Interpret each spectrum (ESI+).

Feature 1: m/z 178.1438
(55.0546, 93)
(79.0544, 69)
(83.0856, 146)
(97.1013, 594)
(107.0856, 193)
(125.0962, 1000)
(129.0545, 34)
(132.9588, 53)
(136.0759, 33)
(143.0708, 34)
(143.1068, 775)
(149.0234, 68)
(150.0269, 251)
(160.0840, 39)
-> Composition C8H20NO3+; not identified further. RT 11.8 min.
Assigned peaks: 143.1068 C8H15O2+ (loss of H2O + NH3) | 125.0962 C8H13O+ (loss of 2 H2O + NH3) | 107.0856 C8H11+ (loss of H9NO3) | 97.1013 C7H13+ (loss of CH7NO3) | 83.0856 C6H11+ (loss of C2H9NO3) | 79.0544 C6H7+ (loss of C2H13NO3) | 55.0546 C4H7+ (loss of C4H13NO3)

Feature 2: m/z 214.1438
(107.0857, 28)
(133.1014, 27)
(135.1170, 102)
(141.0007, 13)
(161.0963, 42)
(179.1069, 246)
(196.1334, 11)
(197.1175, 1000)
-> Composition C11H20NO3+; not identified further. RT 11.9 min.
Assigned peaks: 197.1175 C11H17O3+ (loss of NH3) | 179.1069 C11H15O2+ (loss of H2O + NH3) | 161.0963 C11H13O+ (loss of 2 H2O + NH3) | 135.1170 C10H15+ (loss of CH5NO3)

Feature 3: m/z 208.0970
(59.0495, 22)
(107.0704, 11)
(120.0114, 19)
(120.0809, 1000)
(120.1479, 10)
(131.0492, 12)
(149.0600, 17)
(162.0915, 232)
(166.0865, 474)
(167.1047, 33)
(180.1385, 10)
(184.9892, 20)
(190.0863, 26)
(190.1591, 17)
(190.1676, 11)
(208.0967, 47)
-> [M+H]+ of N-acetylphenylalanine (C11H13NO3); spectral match. CC(=O)NC(Cc1ccccc1)C(=O)O. RT 11.9 min.
Assigned peaks: 208.0967 C11H14NO3+ (precursor) | 190.0863 C11H12NO2+ (loss of H2O) | 166.0865 C9H12NO2+ (loss of C2H2O) | 162.0915 C10H12NO+ (loss of CH2O2) | 149.0600 C9H9O2+ from *C(Cc1ccccc1)C(=O)O | 131.0492 C9H7O+ (loss of C2H7NO2) | 120.0809 C8H10N+ phenylalanine immonium

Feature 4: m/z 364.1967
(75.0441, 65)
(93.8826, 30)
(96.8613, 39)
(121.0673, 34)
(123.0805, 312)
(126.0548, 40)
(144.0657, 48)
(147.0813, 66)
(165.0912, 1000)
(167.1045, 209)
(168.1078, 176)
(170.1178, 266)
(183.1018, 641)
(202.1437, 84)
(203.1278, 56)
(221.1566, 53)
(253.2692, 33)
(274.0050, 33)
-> Composition C16H30NO8+; not identified further. RT 11.9 min.
Assigned peaks: 203.1278 C10H19O4+ (loss of C6H11NO4) | 202.1437 C10H20NO3+ (loss of C6H10O5) | 183.1018 C10H15O3+ (loss of C6H15NO5) | 170.1178 C9H16NO2+ (loss of C7H14O6) | 165.0912 C10H13O2+ (loss of C6H17NO6) | 147.0813 C10H11O+ | 123.0805 C8H11O+ | 75.0441 C3H7O2+

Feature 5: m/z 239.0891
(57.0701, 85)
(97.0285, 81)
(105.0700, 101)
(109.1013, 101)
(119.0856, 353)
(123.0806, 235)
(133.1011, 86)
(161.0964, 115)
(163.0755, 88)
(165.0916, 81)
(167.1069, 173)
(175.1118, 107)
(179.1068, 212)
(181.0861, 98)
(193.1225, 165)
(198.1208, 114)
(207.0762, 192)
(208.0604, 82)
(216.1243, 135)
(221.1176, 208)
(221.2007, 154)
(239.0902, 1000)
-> Composition C10H16NaO5+; not identified further. This ion alone may not settle the call. RT 11.9 min.
Assigned peaks: 239.0902 C10H16NaO5+ (precursor) | 181.0861 C10H13O3+ (loss of H3NaO2) | 165.0916 C10H13O2+ (loss of H3NaO3) | 163.0755 C10H11O2+ (loss of H5NaO3) | 123.0806 C8H11O+ (loss of C2H5NaO4) | 119.0856 C9H11+ (loss of CH5NaO5) | 109.1013 C8H13+ (loss of C2H3NaO5) | 105.0700 C8H9+ (loss of C2H7NaO5) | 97.0285 C5H5O2+ (loss of C5H11NaO3) | 57.0701 C4H9+ (loss of C6H7NaO5)

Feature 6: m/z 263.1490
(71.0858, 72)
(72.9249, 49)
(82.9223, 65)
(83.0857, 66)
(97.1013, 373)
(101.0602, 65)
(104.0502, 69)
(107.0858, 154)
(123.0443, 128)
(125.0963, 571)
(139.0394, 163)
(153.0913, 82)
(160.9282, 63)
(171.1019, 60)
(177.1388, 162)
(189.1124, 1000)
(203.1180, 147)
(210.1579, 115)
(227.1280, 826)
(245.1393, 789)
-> Ion C12H23O6+, likely [M+H]+ of C12H22O6; structure open. RT 12.0 min.
Assigned peaks: 245.1393 C12H21O5+ (loss of H2O) | 227.1280 C12H19O4+ (loss of 2 H2O) | 189.1124 C9H17O4+ (loss of C3H6O2) | 171.1019 C9H15O3+ (loss of C3H8O3) | 153.0913 C9H13O2+ (loss of C3H10O4) | 139.0394 C7H7O3+ (loss of C5H16O3) | 125.0963 C8H13O+ (loss of C4H10O5) | 123.0443 C7H7O2+ (loss of C5H16O4) | 107.0858 C8H11+ (loss of C4H12O6) | 101.0602 C5H9O2+ (loss of C7H14O4) | 97.1013 C7H13+ (loss of C5H10O6) | 83.0857 C6H11+ (loss of C6H12O6) | 71.0858 C5H11+ (loss of C7H12O6)

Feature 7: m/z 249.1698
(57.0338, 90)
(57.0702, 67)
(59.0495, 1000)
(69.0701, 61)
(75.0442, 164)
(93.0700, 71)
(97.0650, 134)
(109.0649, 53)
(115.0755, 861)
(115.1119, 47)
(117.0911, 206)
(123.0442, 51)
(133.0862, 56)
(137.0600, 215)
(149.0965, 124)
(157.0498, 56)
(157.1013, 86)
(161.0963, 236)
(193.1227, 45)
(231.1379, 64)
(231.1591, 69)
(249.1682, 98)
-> Ion C12H25O5+, likely [M+H]+ of C12H24O5; structure open. RT 12.0 min.
Possible structures for C12H24O5 [M+H]+ (probability): 2-[2-[2-(oxiran-2-ylmethoxy)propoxy]propoxy]propan-1-ol, CC(CO)OCC(C)OCC(C)OCC1CO1 8% | CC(O)COC(C)COC(C)COCC1CO1 7% | none of these 85%
Assigned peaks: 249.1682 C12H25O5+ (precursor) | 231.1591 C12H23O4+ (loss of H2O) | 161.0963 C11H13O+ (loss of CH12O4) | 149.0965 C10H13O+ (loss of C2H12O4) | 133.0862 C6H13O3+ (loss of C6H12O2) | 123.0442 C7H7O2+ (loss of C5H18O3) | 117.0911 C6H13O2+ (loss of C6H12O3) | 115.1119 C7H15O+ (loss of C5H10O4) | 115.0755 C6H11O2+ (loss of C6H14O3) | 109.0649 C7H9O+ (loss of C5H16O4) | 97.0650 C6H9O+ (loss of C6H16O4) | 93.0700 C7H9+ (loss of C5H16O5) | 75.0442 C3H7O2+ (loss of C9H18O3) | 69.0701 C5H9+ (loss of C7H16O5) | 59.0495 C3H7O+ (loss of C9H18O4) | 57.0702 C4H9+ (loss of C8H16O5) | 57.0338 C3H5O+ (loss of C9H20O4)

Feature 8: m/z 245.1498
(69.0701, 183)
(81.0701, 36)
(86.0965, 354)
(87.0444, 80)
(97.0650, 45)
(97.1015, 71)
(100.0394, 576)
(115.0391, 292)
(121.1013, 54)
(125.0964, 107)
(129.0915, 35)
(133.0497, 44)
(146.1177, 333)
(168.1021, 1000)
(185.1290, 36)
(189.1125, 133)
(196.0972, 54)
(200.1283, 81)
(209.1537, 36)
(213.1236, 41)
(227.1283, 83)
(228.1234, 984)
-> Ion C11H21N2O4+, likely [M+H]+ of C11H20N2O4; structure open. Class: Carboxylic acids and derivatives. RT 12.0 min.
Assigned peaks: 228.1234 C11H18NO4+ (loss of NH3) | 213.1236 C10H17N2O3+ (loss of CH4O) | 200.1283 C10H18NO3+ (loss of CH3NO) | 196.0972 C10H14NO3+ (loss of CH7NO) | 189.1125 C9H17O4+ (loss of C2H4N2) | 168.1021 C9H14NO2+ (loss of C2H7NO2) | 146.1177 C7H16NO2+ (loss of C4H5NO2) | 133.0497 C5H9O4+ (loss of C6H12N2) | 125.0964 C8H13O+ (loss of C3H8N2O3) | 115.0391 C5H7O3+ (loss of C6H14N2O) | 100.0394 C4H6NO2+ (loss of C7H15NO2) | 97.1015 C7H13+ (loss of C4H8N2O4) | 97.0650 C6H9O+ (loss of C5H12N2O3) | 87.0444 C4H7O2+ (loss of C7H14N2O2) | 86.0965 C5H12N+ (loss of C6H9NO4) | 69.0701 C5H9+ (loss of C6H12N2O4)

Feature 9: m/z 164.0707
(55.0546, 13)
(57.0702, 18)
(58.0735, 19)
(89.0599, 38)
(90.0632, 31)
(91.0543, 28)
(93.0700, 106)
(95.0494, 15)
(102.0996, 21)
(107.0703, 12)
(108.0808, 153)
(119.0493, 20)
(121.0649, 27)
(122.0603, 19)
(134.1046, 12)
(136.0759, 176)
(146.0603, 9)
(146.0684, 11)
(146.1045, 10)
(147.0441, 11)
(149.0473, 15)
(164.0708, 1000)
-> Ion C9H10NO2+, likely [M+H]+ of C9H9NO2; structure open. RT 12.1 min.
Assigned peaks: 164.0708 C9H10NO2+ (precursor) | 147.0441 C9H7O2+ (loss of NH3) | 146.0603 C9H8NO+ (loss of H2O) | 136.0759 C8H10NO+ (loss of CO) | 122.0603 C7H8NO+ (loss of C2H2O) | 121.0649 C8H9O+ (loss of HNCO) | 119.0493 C8H7O+ (loss of CH3NO) | 108.0808 C7H10N+ (loss of C2O2) | 95.0494 C6H7O+ (loss of C3H3NO) | 93.0700 C7H9+ (loss of C2HNO2) | 91.0543 C7H7+ (loss of C2H3NO2) | 55.0546 C4H7+ (loss of C5H3NO2)

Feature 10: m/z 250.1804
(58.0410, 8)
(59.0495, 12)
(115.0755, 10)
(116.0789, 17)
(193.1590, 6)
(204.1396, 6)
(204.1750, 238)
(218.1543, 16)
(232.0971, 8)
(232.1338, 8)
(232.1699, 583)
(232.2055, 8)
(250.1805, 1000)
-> Ion C15H24NO2+, likely [M+H]+ of C15H23NO2; structure open. RT 12.1 min.
Possible structures for C15H23NO2 [M+H]+ (probability): 10-pyridin-3-yldecanoic acid, O=C(O)CCCCCCCCCc1cccnc1 8% | 10-pyridin-2-yldecanoic acid, O=C(O)CCCCCCCCCc1ccccn1 4% | none of these 88%
Assigned peaks: 250.1805 C15H24NO2+ (precursor) | 232.1699 C15H22NO+ (loss of H2O) | 204.1750 C14H22N+ (loss of CH2O2)

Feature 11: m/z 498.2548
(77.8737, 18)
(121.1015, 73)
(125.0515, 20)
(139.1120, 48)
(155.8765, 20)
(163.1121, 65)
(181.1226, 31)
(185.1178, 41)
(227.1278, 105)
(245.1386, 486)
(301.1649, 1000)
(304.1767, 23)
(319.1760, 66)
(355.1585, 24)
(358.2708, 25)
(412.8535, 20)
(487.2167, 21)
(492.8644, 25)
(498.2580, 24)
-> Ion C21H40NO12+, likely [M+NH4]+ of C21H36O12; structure open. RT 12.1 min.
Assigned peaks: 498.2580 C21H40NO12+ (precursor) | 319.1760 C15H27O7+ (loss of C6H13NO5) | 301.1649 C15H25O6+ (loss of C6H15NO6) | 245.1386 C12H21O5+ | 227.1278 C12H19O4+ | 185.1178 C10H17O3+ | 163.1121 C11H15O+ | 139.1120 C9H15O+

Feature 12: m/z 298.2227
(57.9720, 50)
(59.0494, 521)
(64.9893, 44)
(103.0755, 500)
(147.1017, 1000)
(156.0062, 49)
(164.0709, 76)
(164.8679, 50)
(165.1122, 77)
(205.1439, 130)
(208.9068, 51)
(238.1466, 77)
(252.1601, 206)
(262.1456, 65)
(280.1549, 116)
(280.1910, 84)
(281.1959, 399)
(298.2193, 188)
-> Ion C13H32NO6+, likely [M+NH4]+ of C13H28O6; structure open. RT 12.1 min.
Assigned peaks: 298.2193 C13H32NO6+ (precursor) | 281.1959 C13H29O6+ (loss of NH3) | 205.1439 C10H21O4+ (loss of C3H11NO2) | 165.1122 C7H17O4+ (loss of C6H15NO2) | 147.1017 C7H15O3+ (loss of C6H17NO3) | 103.0755 C5H11O2+ (loss of C8H21NO4) | 59.0494 C3H7O+

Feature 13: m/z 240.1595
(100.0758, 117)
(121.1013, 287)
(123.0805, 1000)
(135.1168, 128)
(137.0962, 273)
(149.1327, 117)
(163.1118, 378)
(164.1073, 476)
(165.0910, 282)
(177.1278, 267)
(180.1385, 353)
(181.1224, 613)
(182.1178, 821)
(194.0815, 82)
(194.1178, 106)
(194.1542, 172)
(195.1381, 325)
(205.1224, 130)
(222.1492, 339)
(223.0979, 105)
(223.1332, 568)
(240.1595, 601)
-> Composition C13H22NO3+; not identified further. RT 12.2 min.
Assigned peaks: 240.1595 C13H22NO3+ (precursor) | 223.1332 C13H19O3+ (loss of NH3) | 222.1492 C13H20NO2+ (loss of H2O) | 205.1224 C13H17O2+ (loss of H2O + NH3) | 195.1381 C12H19O2+ (loss of CH3NO) | 194.1542 C12H20NO+ (loss of CH2O2) | 194.1178 C11H16NO2+ (loss of C2H6O) | 182.1178 C10H16NO2+ (loss of C3H6O) | 181.1224 C11H17O2+ (loss of C2H5NO) | 180.1385 C11H18NO+ (loss of C2H4O2) | 177.1278 C12H17O+ (loss of CH5NO2) | 165.0910 C10H13O2+ (loss of C3H9NO) | 164.1073 C10H14NO+ (loss of C3H8O2) | 163.1118 C11H15O+ (loss of C2H7NO2) | 149.1327 C11H17+ (loss of C2H5NO3) | 137.0962 C9H13O+ (loss of C4H9NO2) | 135.1168 C10H15+ (loss of C3H7NO3) | 123.0805 C8H11O+ (loss of C5H11NO2) | 100.0758 C5H10NO+ (loss of C8H12O2)

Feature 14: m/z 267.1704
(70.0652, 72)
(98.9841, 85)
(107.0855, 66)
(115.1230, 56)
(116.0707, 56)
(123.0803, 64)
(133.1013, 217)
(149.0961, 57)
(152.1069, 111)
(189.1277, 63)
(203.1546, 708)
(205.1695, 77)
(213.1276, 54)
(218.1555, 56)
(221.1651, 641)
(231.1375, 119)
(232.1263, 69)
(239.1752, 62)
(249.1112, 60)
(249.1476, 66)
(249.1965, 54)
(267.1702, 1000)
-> Composition C14H23N2O3+; not identified further. RT 12.3 min.
Assigned peaks: 267.1702 C14H23N2O3+ (precursor) | 239.1752 C13H23N2O2+ (loss of CO) | 221.1651 C13H21N2O+ (loss of CH2O2) | 205.1695 C13H21N2+ (loss of CH2O3) | 203.1546 C13H19N2+ (loss of CH2O2 + H2O) | 189.1277 C13H17O+ (loss of CH6N2O2) | 152.1069 C9H14NO+ (loss of C5H9NO2) | 149.0961 C10H13O+ (loss of C4H10N2O2) | 133.1013 C10H13+ (loss of C4H10N2O3) | 123.0803 C8H11O+ (loss of C6H12N2O2) | 116.0707 C5H10NO2+ (loss of C9H13NO) | 115.1230 C6H15N2+ (loss of C8H8O3) | 107.0855 C8H11+ (loss of C6H12N2O3) | 70.0652 C4H8N+ (loss of C10H15NO3)

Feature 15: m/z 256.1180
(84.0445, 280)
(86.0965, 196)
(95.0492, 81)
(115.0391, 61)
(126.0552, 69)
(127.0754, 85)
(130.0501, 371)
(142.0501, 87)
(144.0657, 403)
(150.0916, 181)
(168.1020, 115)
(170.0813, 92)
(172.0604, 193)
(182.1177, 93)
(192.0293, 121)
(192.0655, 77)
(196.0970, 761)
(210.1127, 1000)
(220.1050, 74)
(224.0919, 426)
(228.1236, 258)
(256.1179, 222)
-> Composition C12H18NO5+; not identified further. RT 12.3 min.
Assigned peaks: 256.1179 C12H18NO5+ (precursor) | 228.1236 C11H18NO4+ (loss of CO) | 224.0919 C11H14NO4+ (loss of CH4O) | 210.1127 C11H16NO3+ (loss of CH2O2) | 196.0970 C10H14NO3+ (loss of C2H4O2) | 192.0655 C10H10NO3+ (loss of C2H8O2) | 182.1177 C10H16NO2+ (loss of C2H2O3) | 172.0604 C7H10NO4+ (loss of C5H8O) | 170.0813 C8H12NO3+ (loss of C4H6O2) | 168.1020 C9H14NO2+ (loss of C3H4O3) | 150.0916 C9H12NO+ (loss of C3H6O4) | 144.0657 C6H10NO3+ (loss of C6H8O2) | 142.0501 C6H8NO3+ (loss of C6H10O2) | 130.0501 C5H8NO3+ (loss of C7H10O2) | 127.0754 C7H11O2+ (loss of C5H7NO3) | 126.0552 C6H8NO2+ (loss of C6H10O3) | 115.0391 C5H7O3+ (loss of C7H11NO2) | 95.0492 C6H7O+ (loss of C6H11NO4) | 86.0965 C5H12N+ (loss of C7H6O5) | 84.0445 C4H6NO+ (loss of C8H12O4)

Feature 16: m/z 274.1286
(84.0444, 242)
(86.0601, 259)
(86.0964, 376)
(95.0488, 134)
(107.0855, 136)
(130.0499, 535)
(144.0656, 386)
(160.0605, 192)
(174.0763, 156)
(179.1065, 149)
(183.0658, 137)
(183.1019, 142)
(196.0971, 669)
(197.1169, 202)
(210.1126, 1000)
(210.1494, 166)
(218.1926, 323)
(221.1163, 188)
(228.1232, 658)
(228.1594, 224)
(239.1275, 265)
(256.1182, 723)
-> Ion C12H20NO6+, likely [M+H]+ of C12H19NO6; structure open. RT 12.3 min.
Assigned peaks: 256.1182 C12H18NO5+ (loss of H2O) | 228.1232 C11H18NO4+ (loss of CH2O2) | 210.1126 C11H16NO3+ (loss of CH2O2 + H2O) | 197.1169 C11H17O3+ (loss of CH3NO3) | 196.0971 C10H14NO3+ (loss of C2H6O3) | 183.1019 C10H15O3+ (loss of C2H5NO3) | 183.0658 C9H11O4+ (loss of C3H9NO2) | 179.1065 C11H15O2+ (loss of CH5NO4) | 174.0763 C7H12NO4+ (loss of C5H8O2) | 160.0605 C6H10NO4+ (loss of C6H10O2) | 144.0656 C6H10NO3+ (loss of C6H10O3) | 130.0499 C5H8NO3+ (loss of C7H12O3) | 107.0855 C8H11+ (loss of C4H9NO6) | 95.0488 C6H7O+ (loss of C6H13NO5) | 86.0964 C5H12N+ (loss of C7H8O6) | 86.0601 C4H8NO+ (loss of C8H12O5) | 84.0444 C4H6NO+ (loss of C8H14O5)

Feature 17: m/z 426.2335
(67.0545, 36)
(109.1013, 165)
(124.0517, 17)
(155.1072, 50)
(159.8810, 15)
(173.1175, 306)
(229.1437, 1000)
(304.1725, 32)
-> Ion C18H36NO10+, likely [M+NH4]+ of C18H32O10; structure open. RT 12.3 min.
Assigned peaks: 229.1437 C12H21O4+ (loss of C6H15NO6) | 173.1175 C9H17O3+ | 155.1072 C9H15O2+ | 109.1013 C8H13+

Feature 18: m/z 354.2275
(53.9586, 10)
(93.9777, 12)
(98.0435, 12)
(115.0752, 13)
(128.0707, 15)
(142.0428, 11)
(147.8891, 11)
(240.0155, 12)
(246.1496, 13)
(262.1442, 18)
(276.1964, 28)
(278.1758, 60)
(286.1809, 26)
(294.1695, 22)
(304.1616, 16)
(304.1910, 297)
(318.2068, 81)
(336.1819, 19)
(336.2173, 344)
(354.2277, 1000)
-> Ion C19H32NO5+, likely [M+H]+ of C19H31NO5; structure open. RT 12.3 min.
Assigned peaks: 354.2277 C19H32NO5+ (precursor) | 336.2173 C19H30NO4+ (loss of H2O) | 318.2068 C19H28NO3+ (loss of 2 H2O) | 304.1910 C18H26NO3+ (loss of CH6O2) | 294.1695 C16H24NO4+ (loss of C3H8O) | 286.1809 C18H24NO2+ (loss of CH8O3) | 278.1758 C16H24NO3+ (loss of C3H8O2) | 276.1964 C17H26NO2+ (loss of C2H6O3) | 128.0707 C6H10NO2+

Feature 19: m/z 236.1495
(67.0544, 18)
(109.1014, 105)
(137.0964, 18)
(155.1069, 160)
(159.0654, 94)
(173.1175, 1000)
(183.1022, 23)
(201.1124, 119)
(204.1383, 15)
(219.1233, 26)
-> Composition C10H22NO5+; not identified further. RT 12.3 min.
Assigned peaks: 201.1124 C10H17O4+ (loss of H2O + NH3) | 173.1175 C9H17O3+ (loss of CH5NO2) | 159.0654 C7H11O4+ (loss of C3H11NO) | 155.1069 C9H15O2+ (loss of CH7NO3) | 109.1014 C8H13+ (loss of C2H9NO5)

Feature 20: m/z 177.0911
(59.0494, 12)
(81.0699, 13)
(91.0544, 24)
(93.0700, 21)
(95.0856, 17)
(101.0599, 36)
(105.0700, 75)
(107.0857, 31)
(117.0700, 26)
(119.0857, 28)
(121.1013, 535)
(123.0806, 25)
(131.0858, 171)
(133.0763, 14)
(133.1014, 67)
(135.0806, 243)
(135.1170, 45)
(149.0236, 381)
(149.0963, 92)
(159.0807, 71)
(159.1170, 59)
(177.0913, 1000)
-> Composition C11H13O2+; not identified further. RT 12.3 min.
Assigned peaks: 177.0913 C11H13O2+ (precursor) | 159.0807 C11H11O+ (loss of H2O) | 149.0963 C10H13O+ (loss of CO) | 135.0806 C9H11O+ (loss of C2H2O) | 133.1014 C10H13+ (loss of CO2) | 131.0858 C10H11+ (loss of CH2O2) | 123.0806 C8H11O+ (loss of C3H2O) | 119.0857 C9H11+ (loss of C2H2O2) | 117.0700 C9H9+ (loss of C2H4O2) | 107.0857 C8H11+ (loss of C3H2O2) | 105.0700 C8H9+ (loss of C3H4O2) | 101.0599 C5H9O2+ (loss of C6H4) | 91.0544 C7H7+ (loss of C4H6O2)

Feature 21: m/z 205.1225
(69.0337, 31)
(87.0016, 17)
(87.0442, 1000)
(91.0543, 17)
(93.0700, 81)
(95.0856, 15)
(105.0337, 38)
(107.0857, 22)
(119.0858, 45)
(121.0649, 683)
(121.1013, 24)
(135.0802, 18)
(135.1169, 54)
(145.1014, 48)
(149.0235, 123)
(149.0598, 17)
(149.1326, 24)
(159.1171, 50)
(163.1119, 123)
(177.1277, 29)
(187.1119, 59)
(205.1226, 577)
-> Composition C13H17O2+; not identified further. RT 12.3 min.
Assigned peaks: 205.1226 C13H17O2+ (precursor) | 187.1119 C13H15O+ (loss of H2O) | 163.1119 C11H15O+ (loss of C2H2O) | 159.1171 C12H15+ (loss of CH2O2) | 145.1014 C11H13+ (loss of C2H4O2) | 135.1169 C10H15+ (loss of C3H2O2) | 121.0649 C8H9O+ (loss of C5H8O) | 119.0858 C9H11+ (loss of C4H6O2) | 93.0700 C7H9+ (loss of C6H8O2) | 87.0442 C4H7O2+ (loss of C9H10)

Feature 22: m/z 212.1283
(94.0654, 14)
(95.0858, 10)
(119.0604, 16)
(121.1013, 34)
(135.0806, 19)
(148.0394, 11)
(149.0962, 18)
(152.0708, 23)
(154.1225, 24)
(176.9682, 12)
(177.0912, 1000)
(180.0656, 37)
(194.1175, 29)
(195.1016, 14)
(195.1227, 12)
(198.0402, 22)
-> Ion C11H18NO3+, likely [M+NH4]+ of C11H14O3; structure open. RT 12.3 min.
Assigned peaks: 177.0912 C11H13O2+ (loss of H2O + NH3)

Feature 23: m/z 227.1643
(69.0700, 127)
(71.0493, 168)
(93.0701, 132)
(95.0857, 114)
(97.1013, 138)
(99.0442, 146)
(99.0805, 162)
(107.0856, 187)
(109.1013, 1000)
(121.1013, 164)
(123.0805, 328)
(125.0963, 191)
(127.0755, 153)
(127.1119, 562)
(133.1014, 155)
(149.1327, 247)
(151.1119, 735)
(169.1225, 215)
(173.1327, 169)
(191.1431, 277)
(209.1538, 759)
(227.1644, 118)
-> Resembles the [M+H]+ spectrum of 7-methylidene-10-oxo-4-propan-2-ylundec-5-enoic acid (C=C(C=CC(CCC(=O)O)C(C)C)CCC(C)=O, m/z 253.1798); the precursor differs by -C2H2. Likely C13H22O3, observed as [M+H]+. The formula is firmer than the structure. RT 12.4 min.
Assigned peaks: 227.1644 C13H23O3+ (precursor) | 209.1538 C13H21O2+ (loss of H2O) | 191.1431 C13H19O+ (loss of 2 H2O) | 173.1327 C13H17+ (loss of 3 H2O) | 169.1225 C10H17O2+ (loss of C3H6O) | 151.1119 C10H15O+ (loss of C3H8O2) | 149.1327 C11H17+ (loss of C2H6O3) | 133.1014 C10H13+ (loss of C3H10O3) | 127.1119 C8H15O+ (loss of C5H8O2) | 127.0755 C7H11O2+ (loss of C6H12O) | 123.0805 C8H11O+ (loss of C5H12O2) | 109.1013 C8H13+ (loss of C5H10O3) | 107.0856 C8H11+ (loss of C5H12O3) | 99.0442 C5H7O2+ (loss of C8H16O) | 95.0857 C7H11+ (loss of C6H12O3) | 93.0701 C7H9+ (loss of C6H14O3) | 71.0493 C4H7O+ (loss of C9H16O2) | 69.0700 C5H9+ (loss of C8H14O3)

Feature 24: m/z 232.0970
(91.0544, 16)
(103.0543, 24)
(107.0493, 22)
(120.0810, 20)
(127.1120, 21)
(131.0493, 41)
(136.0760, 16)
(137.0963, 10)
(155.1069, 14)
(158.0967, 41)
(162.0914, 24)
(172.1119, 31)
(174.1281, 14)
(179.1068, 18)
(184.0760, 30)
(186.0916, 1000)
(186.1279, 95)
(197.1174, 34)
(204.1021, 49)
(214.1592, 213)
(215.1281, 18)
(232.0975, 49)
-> Composition C13H14NO3+; not identified further. RT 12.5 min.
Possible structures for C13H13NO3 [M+H]+ (probability): 2-(furan-2-ylamino)-3-phenylpropanoic acid, O=C(O)C(Cc1ccccc1)Nc1ccco1 8% | O=C(O)C(Cc1ccccc1)N1CC=CC1=O (in silico) 4% | none of these 88%
Assigned peaks: 232.0975 C13H14NO3+ (precursor) | 204.1021 C12H14NO2+ (loss of CO) | 186.0916 C12H12NO+ (loss of CH2O2) | 158.0967 C11H12N+ (loss of C2H2O3) | 131.0493 C9H7O+ (loss of C4H7NO2)

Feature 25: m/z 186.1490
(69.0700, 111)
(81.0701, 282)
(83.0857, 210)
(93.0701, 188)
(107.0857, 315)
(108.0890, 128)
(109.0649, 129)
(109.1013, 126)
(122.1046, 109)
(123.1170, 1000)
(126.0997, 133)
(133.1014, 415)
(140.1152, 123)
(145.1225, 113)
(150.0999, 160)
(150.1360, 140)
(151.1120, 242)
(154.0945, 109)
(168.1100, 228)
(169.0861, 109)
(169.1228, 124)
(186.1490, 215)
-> Ion C10H20NO2+, likely [M+NH4]+ of C10H16O2; structure open. RT 12.5 min.
Assigned peaks: 186.1490 C10H20NO2+ (precursor) | 169.1228 C10H17O2+ (loss of NH3) | 151.1120 C10H15O+ (loss of H2O + NH3) | 145.1225 C8H17O2+ (loss of C2H3N) | 133.1014 C10H13+ (loss of 2 H2O + NH3) | 123.1170 C9H15+ (loss of CH5NO2) | 109.1013 C8H13+ (loss of C2H7NO2) | 109.0649 C7H9O+ (loss of C3H11NO) | 107.0857 C8H11+ (loss of C2H9NO2) | 93.0701 C7H9+ (loss of C3H11NO2) | 83.0857 C6H11+ (loss of C4H9NO2) | 81.0701 C6H9+ (loss of C4H11NO2) | 69.0700 C5H9+ (loss of C5H11NO2)

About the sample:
Listed for the study as a whole: Synechococcus, environmental samples
Acquired on: Q Exactive HF
Preparation in this study: Extracts analysed by reversed-phase LC-MS/MS on a Q Exactive HF in positive mode; triplicate injections.
Method: positive mode LC-MS/MS, Q Exactive HF
Material: algae extract
Data set: DOM Interlab-LCMS 2021 - Lab24
Tags: InterLab Study, DOM
